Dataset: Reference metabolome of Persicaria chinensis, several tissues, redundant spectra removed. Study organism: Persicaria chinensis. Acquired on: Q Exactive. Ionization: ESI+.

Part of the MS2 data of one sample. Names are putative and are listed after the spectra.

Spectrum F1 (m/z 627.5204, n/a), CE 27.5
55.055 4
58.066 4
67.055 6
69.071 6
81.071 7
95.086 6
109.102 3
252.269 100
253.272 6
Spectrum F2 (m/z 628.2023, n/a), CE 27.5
81.034 4
89.039 5 C7H5+
91.055 6 C7H7+
93.070 8 C7H9+
103.055 6 C8H7+
117.034 16 C8H5O+
121.065 45 C8H9O+
145.028 54 C9H5O2+
149.060 5 C9H9O2+
153.018 43 C7H5O4+
177.055 100 C10H9O3+
178.058 4
297.061 4
314.138 85 C18H20NO4+
315.141 7
Spectrum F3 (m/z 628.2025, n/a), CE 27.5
81.034 4 C5H5O+
89.039 5 C7H5+
91.055 5 C7H7+
93.071 8 C7H9+
103.055 6 C8H7+
117.034 16 C8H5O+
121.065 48 C8H9O+
145.029 56 C9H5O2+
149.060 5 C9H9O2+
153.018 45 C7H5O4+
177.055 100 C10H9O3+
178.058 3
297.061 3
314.139 87 C18H20NO4+
315.142 5

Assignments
F1 (627.5204): Not annotated.
F2 (628.2023): Composition C31H34NO13+; not identified further. Likely class: Organooxygen compounds. Estimated probability 1.00.
F3 (628.2025): Composition C31H34NO13+; not identified further. Likely class: Organooxygen compounds. Estimated probability 1.00.
